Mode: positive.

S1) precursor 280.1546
60.081 (14, C3H10N+ protonated trimethylamine), 85.029 (100, C4H5O2+ acylcarnitine marker), 86.032 (4), 91.054 (6, C7H7+ benzyl/tropylium), 144.102 (3, C7H14NO2+), 221.081 (9, C12H13O4+ from *CC(CC(=O)O)OC(=O)Cc1ccccc1), 280.155 (51, C15H22NO4+ (precursor))
Assignment: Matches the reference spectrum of Phenylacetyl-carnitine. Formula C15H22NO4, ion [M]+, structure C[N+](C)(C)CC(CC(=O)O)OC(=O)Cc1ccccc1. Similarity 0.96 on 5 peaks. It comes off at 2.3 min.

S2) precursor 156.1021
67.055 (26, C5H7+ (C3H7NO2 lost)), 93.070 (8, C7H9+ (CH5NO2 lost)), 95.086 (26, C7H11+ (CH3NO2 lost)), 97.008 (4), 106.992 (12), 111.081 (9, C7H11O+ (CH3NO lost)), 125.003 (12), 139.076 (100, C8H11O2+ (NH3 lost)), 140.079 (10), 156.102 (16, C8H14NO2+ (precursor))
Assignment: The ion is C8H14NO2+. It comes off at 2.1 min.

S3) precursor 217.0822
56.050 (7, C3H6N+), 58.066 (3), 91.888 (4), 102.055 (28, C4H8NO2+), 130.050 (100, C5H8NO3+ (C3H5NO2 lost)), 131.054 (7), 143.082 (11, C6H11N2O2+ (C2H2O3 lost)), 156.081 (19), 171.077 (3), 182.061 (4), 189.087 (24, C7H13N2O4+ (CO lost)), 200.129 (8), 217.083 (5, C8H13N2O5+ (precursor))
Assignment: The ion is C8H13N2O5+. It comes off at 1.1 min.

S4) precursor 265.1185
83.061 (3, C4H7N2+), 84.045 (17, C4H6NO+), 91.054 (14, C7H7+ benzyl/tropylium), 113.964 (7), 129.066 (14, C5H9N2O2+), 130.050 (100, C5H8NO3+ from *C(CCC(N)=O)C(=O)O), 131.053 (5), 136.076 (14, C8H10NO+ from *NC(=O)Cc1ccccc1), 147.077 (11, C5H11N2O3+ from *NC(CCC(N)=O)C(=O)O)
Assignment: [M+H]+ of Phenylacetylglutamine (C13H16N2O4); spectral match. NC(=O)CCC(NC(=O)Cc1ccccc1)C(=O)O. It comes off at 2.1 min.

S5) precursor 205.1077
60.045 (6), 81.070 (9, C6H9+), 85.029 (5, C4H5O2+), 102.055 (5), 109.065 (35, C7H9O+ (C2H8O4 lost)), 110.068 (8), 123.081 (7, C8H11O+ (CH6O4 lost)), 128.951 (8), 130.050 (52), 137.060 (100, C8H9O2+ (CH8O3 lost)), 138.064 (12), 141.091 (4), 146.060 (11), 151.075 (7, C9H11O2+ (3 H2O lost)), 155.070 (6, C8H11O3+ (CH6O2 lost)), 163.940 (10), 169.086 (20, C9H13O3+ (2 H2O lost)), 173.081 (6, C8H13O4+ (CH4O lost)), 178.050 (10), 187.097 (8, C9H15O4+ (H2O lost)), 188.071 (17), 189.075 (4)
Assignment: Ion C9H17O5+, likely [M+H]+ of C9H16O5; structure open. It comes off at 2.2 min.

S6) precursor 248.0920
64.971 (3), 77.942 (3), 79.079 (3), 79.907 (4), 84.045 (34, C4H6NO+), 91.054 (18, C7H7+), 92.058 (4), 95.950 (5), 102.055 (14, C4H8NO2+), 112.134 (3), 124.087 (29), 130.050 (100, C5H8NO3+), 131.054 (5), 136.076 (17, C8H10NO+), 136.108 (3), 146.060 (5, C9H8NO+), 154.981 (4), 173.855 (4), 188.071 (5, C11H10NO2+ (C2H4O2 lost)), 208.944 (4)
Assignment: The ion is C13H14NO4+. It comes off at 2.0 min.
Candidates, with the chance of each: N-Phenylacetylglutamic acid, O=C(O)CCC(NC(=O)Cc1ccccc1)C(=O)O as [M+H-H2O]+ 30% | 5-oxo-1-(2-phenylacetyl)pyrrolidine-2-carboxylic acid, O=C(O)C1CCC(=O)N1C(=O)Cc1ccccc1 as [M+H]+ 4% | N-(2,6-dioxooxan-3-yl)-2-phenylacetamide, O=C(Cc1ccccc1)NC1CCC(=O)OC1=O as [M+H]+ 3% | not listed 63%

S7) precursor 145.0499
57.034 (5, C3H5O+ (C3H4O3 lost)), 58.066 (6), 71.050 (25, C4H7O+ (C2H2O3 lost)), 81.034 (13, C5H5O+ (CH2O2 + H2O lost)), 83.049 (5, C5H7O+ (CH2O3 lost)), 84.045 (6), 84.960 (8), 85.029 (11, C4H5O2+ (C2H4O2 lost)), 88.039 (7), 98.060 (5), 98.097 (4), 99.044 (100, C5H7O2+ (CH2O2 lost)), 100.047 (7), 100.076 (5), 100.112 (19), 102.055 (6), 110.060 (5), 122.020 (11), 127.039 (20, C6H7O3+ (H2O lost)), 128.071 (7), 130.050 (5), 145.050 (13, C6H9O4+ (precursor))
Assignment: The ion is C6H9O4+. It comes off at 1.2 min.

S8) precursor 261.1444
84.045 (29, C4H6NO+), 86.097 (100, C5H12N+), 87.100 (6), 130.050 (34, C5H8NO3+), 132.102 (68, C6H14NO2+), 133.106 (4), 142.050 (3, C6H8NO3+), 198.113 (14, C10H16NO3+ (CH5NO2 lost)), 244.118 (12, C11H18NO5+ (NH3 lost)), 261.145 (14, C11H21N2O5+ (precursor))
Assignment: Putatively gamma-Glutamylleucine (C11H20N2O5, [M+H]+): CC(C)CC(NC(=O)CCC(N)C(=O)O)C(=O)O No standard was run, so an isomer is possible. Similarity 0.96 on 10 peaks. It comes off at 1.1 min.

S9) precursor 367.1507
85.029 (18, C4H5O2+), 130.065 (21, C9H8N+), 132.081 (27, C9H10N+), 144.081 (34, C10H10N+), 146.060 (51, C9H8NO+), 156.081 (36, C11H10N+), 168.081 (19, C12H10N+), 183.092 (12, C12H11N2+), 188.071 (100, C11H10NO2+), 189.074 (14), 202.087 (19, C12H12NO2+), 218.066 (12, C8H12NO6+), 229.097 (93, C13H13N2O2+), 230.081 (14, C13H12NO3+), 230.100 (13), 258.113 (28, C15H16NO3+), 264.988 (9), 276.124 (24, C15H18NO4+ (C2H5NO3 lost)), 331.129 (16), 332.113 (40, C17H18NO6+ (H2O + NH3 lost)), 333.117 (11), 349.140 (44)
Assignment: Tentative: 1-beta-D-Glucopyranosyl-L-tryptophan (C17H22N2O7, [M+H]+), NC(Cc1cn(C2OC(CO)C(O)C(O)C2O)c2ccccc12)C(=O)O, or a close isomer. It comes off at 0.8 min.

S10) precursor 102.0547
56.050 (23, C3H6N+ (CH2O2 lost)), 56.965 (28), 57.034 (17, C3H5O+ (CH3NO lost)), 57.070 (7), 58.066 (14, C3H8N+ (CO2 lost)), 59.061 (5), 60.045 (32, C2H6NO+ (C2H2O lost)), 60.056 (7), 61.040 (11), 70.013 (10), 72.081 (5), 74.060 (7, C3H8NO+ (CO lost)), 74.097 (20), 79.018 (15), 84.045 (11, C4H6NO+ (H2O lost)), 84.960 (8), 85.029 (100, C4H5O2+ (NH3 lost)), 86.032 (4), 86.060 (4), 90.001 (5), 97.008 (13), 102.055 (32, C4H8NO2+ (precursor))
Assignment: The ion is C4H8NO2+. May be an in-source fragment. It comes off at 1.6 min.

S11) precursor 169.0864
71.050 (11, C4H7O+ (C5H6O2 lost)), 81.070 (46, C6H9+ (C3H4O3 lost)), 83.049 (14, C5H7O+ (C4H6O2 lost)), 95.086 (30, C7H11+ (C2H2O3 lost)), 96.068 (17), 100.112 (19), 107.086 (11, C8H11+ (CH2O3 lost)), 109.065 (100, C7H9O+ (C2H4O2 lost)), 109.076 (25), 111.044 (47, C6H7O2+ (C3H6O lost)), 111.081 (18, C7H11O+ (C2H2O2 lost)), 123.081 (93, C8H11O+ (CH2O2 lost)), 124.076 (11), 124.087 (52), 124.112 (18), 125.108 (11), 127.076 (31, C7H11O2+ (C2H2O lost)), 128.020 (34), 141.091 (22, C8H13O2+ (CO lost)), 146.030 (22), 151.075 (29, C9H11O2+ (H2O lost)), 169.086 (30, C9H13O3+ (precursor))
Assignment: Ion C9H13O3+, likely [M+H]+ of C9H12O3; structure open. It comes off at 1.5 min.
Candidates for C9H12O3 [M+H]+, with the chance of each: 3,5-dimethyl-5-(2-oxopropyl)furan-2-one, CC(=O)CC1(C)C=C(C)C(=O)O1 10% | 3-methyl-2-(3-oxobutyl)-2H-furan-5-one, CC(=O)CCC1OC(=O)C=C1C 9% | CC(=O)CCC1=C(C)COC1=O (in silico) 6% | not listed 75%

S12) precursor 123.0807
55.935 (4), 56.965 (17), 67.055 (9, C5H7+ (C3H4O lost)), 70.013 (21), 79.018 (76, C5H3O+ (C3H8 lost)), 79.054 (10, C6H7+ (C2H4O lost)), 80.050 (4), 83.061 (4), 84.044 (5), 88.023 (17), 95.049 (22, C6H7O+ (C2H4 lost)), 95.060 (4), 95.086 (7, C7H11+ (CO lost)), 96.045 (14), 96.053 (4), 96.081 (4), 97.076 (6), 100.024 (9), 105.070 (5, C8H9+ (H2O lost)), 112.039 (14), 118.035 (4), 123.081 (100, C8H11O+ (precursor))
Assignment: Ion C8H11O+, likely [M+H]+ of C8H10O; structure open. It comes off at 2.0 min.

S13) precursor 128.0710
55.055 (18, C4H7+ (C2H3NO2 lost)), 56.050 (9, C3H6N+ (C3H4O2 lost)), 57.034 (10, C3H5O+ (C3H5NO lost)), 69.034 (17, C4H5O+ (C2H5NO lost)), 71.049 (13, C4H7O+ (C2H3NO lost)), 72.045 (11, C3H6NO+ (C3H4O lost)), 81.034 (11, C5H5O+ (CH5NO lost)), 82.014 (14), 82.065 (72, C5H8N+ (CH2O2 lost)), 83.049 (15, C5H7O+ (CH3NO lost)), 83.061 (19), 84.045 (39, C4H6NO+ (C2H4O lost)), 84.081 (17, C5H10N+ (CO2 lost)), 97.008 (12), 99.044 (11, C5H7O2+ (CH3N lost)), 100.024 (21), 100.076 (21, C5H10NO+ (CO lost)), 101.107 (11), 105.004 (13), 109.029 (11), 110.060 (24, C6H8NO+ (H2O lost)), 128.071 (100, C6H10NO2+ (precursor))
Assignment: The ion is C6H10NO2+. It comes off at 1.1 min.
Candidates for C6H11NO3 [M+H-H2O]+, with the chance of each: Allysine, NC(CCCC=O)C(=O)O 9% | 4-amino-5-oxohexanoic acid, CC(=O)C(N)CCC(=O)O 5% | not listed 86%

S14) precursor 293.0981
74.060 (3, C3H8NO+), 86.060 (7, C4H8NO+), 88.039 (5, C3H6NO2+), 114.055 (7, C5H8NO2+), 132.066 (65, C5H10NO3+), 133.069 (4), 160.060 (100, C6H10NO4+ from *CCN(CC(=O)O)CC(=O)O), 161.064 (7), 293.098 (10, C10H17N2O8+ (precursor))
Assignment: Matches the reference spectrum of EDTA. Formula C10H16N2O8, ion [M+H]+, structure OC(=O)CN(CCN(CC(=O)O)CC(=O)O)CC(=O)O. It comes off at 1.9 min.

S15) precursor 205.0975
118.065 (8, C8H8N+ (C3H5NO2 lost)), 132.081 (4, C9H10N+ (C2H3NO2 lost)), 144.081 (13, C10H10N+ (CH3NO2 lost)), 146.060 (79, C9H8NO+ (C2H5NO lost)), 147.064 (8), 159.092 (8, C10H11N2+ (CH2O2 lost)), 170.060 (4, C11H8NO+ (H2O + NH3 lost)), 188.071 (100, C11H10NO2+ (NH3 lost)), 189.074 (13)
Assignment: Neutral formula C11H12N2O2 ([M+H]+); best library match Tryptophan, SMILES NC(Cc1c[nH]c2ccccc12)C(=O)O. Alternative with the same formula: O=C(O)CNCc1c[nH]c2ccccc12. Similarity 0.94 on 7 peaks. It comes off at 1.0 min.

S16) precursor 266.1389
60.081 (6, C3H10N+), 85.029 (100, C4H5O2+), 86.032 (6), 105.034 (4), 113.964 (33), 117.055 (4), 130.050 (14, C5H8NO3+), 131.975 (6), 207.066 (18, C11H11O4+ (C3H9N lost)), 209.080 (4), 226.016 (4), 266.139 (31, C14H20NO4+ (precursor))
Assignment: The ion is C14H20NO4+. It comes off at 2.1 min.

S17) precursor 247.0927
70.065 (3), 74.060 (6, C3H8NO+), 86.060 (9, C4H8NO+), 88.039 (8, C3H6NO2+), 102.055 (16, C4H8NO2+), 114.055 (16, C5H8NO2+), 116.071 (9, C5H10NO2+), 132.066 (83, C5H10NO3+), 133.069 (4), 160.060 (100, C6H10NO4+ (C3H5NO2 lost)), 161.064 (7), 188.080 (7), 247.092 (12, C9H15N2O6+ (precursor))
Assignment: The ion is C9H15N2O6+. It comes off at 0.7 min.
Candidates, with the chance of each: O=C(O)CN(CO)CCN(CC(=O)O)CC(=O)O as [M+H-H2O]+ 17% | C=[N+](CCN(CC(=O)O)CC(=O)O)CC(=O)O as [M]+ 6% | not listed 77%

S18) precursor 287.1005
89.940 (1), 91.888 (1), 99.092 (2, C5H11N2+), 114.935 (1), 114.972 (2), 115.979 (1), 116.951 (3), 123.053 (13, C4H8N2NaO+), 130.967 (1), 143.998 (1), 151.048 (8, C5H8N2NaO2+), 152.032 (7, C5H7NNaO3+), 159.042 (1, C8H8NaO2+), 169.059 (5, C5H10N2NaO3+), 171.993 (3), 174.009 (2), 174.957 (1), 241.096 (1, C12H14N2NaO2+ (CH2O2 lost)), 242.079 (2, C12H13NNaO3+ (CH3NO lost)), 270.074 (21, C13H13NNaO4+ (NH3 lost)), 271.078 (4), 287.100 (100, C13H16N2NaO4+ (precursor))
Assignment: C13H16N2O4, seen as [M+Na]+; assigned to Phenylacetylglutamine, NC(=O)CCC(NC(=O)Cc1ccccc1)C(=O)O. It comes off at 1.9 min.
Candidates for C13H16N2O4 [M+Na]+, with the chance of each: Phenylacetylglutamine, NC(=O)CCC(NC(=O)Cc1ccccc1)C(=O)O 92% | not listed 8%

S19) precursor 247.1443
60.081 (59, C3H10N+ protonated trimethylamine), 118.065 (4, C8H8N+ from *c1c[nH]c2ccccc12), 132.066 (5), 144.081 (7, C10H10N+), 146.060 (46, C9H8NO+), 147.064 (5), 160.061 (7), 188.071 (100, C11H10NO2+ (C3H9N lost)), 189.074 (14), 247.144 (4, C14H19N2O2+ (precursor))
Assignment: Neutral formula C14H18N2O2 ([M+H]+); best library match Hypaphorine, SMILES C[N+](C)(C)C(Cc1c[nH]c2ccccc12)C(=O)[O-]. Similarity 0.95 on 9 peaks. It comes off at 1.4 min.

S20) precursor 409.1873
146.060 (17, C9H8NO+), 188.071 (100, C11H10NO2+), 189.074 (12), 205.098 (29, C11H13N2O2+), 206.101 (3)
Assignment: The ion is C22H25N4O4+. Likely class: Indoles and derivatives. It comes off at 1.0 min.
Candidates for C11H12N2O2 [2M+H]+, with the chance of each: Tryptophan, NC(Cc1c[nH]c2ccccc12)C(=O)O 30% | not listed 70%

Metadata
Organism: Homo sapiens
Mass spectrometer: Q Exactive
Study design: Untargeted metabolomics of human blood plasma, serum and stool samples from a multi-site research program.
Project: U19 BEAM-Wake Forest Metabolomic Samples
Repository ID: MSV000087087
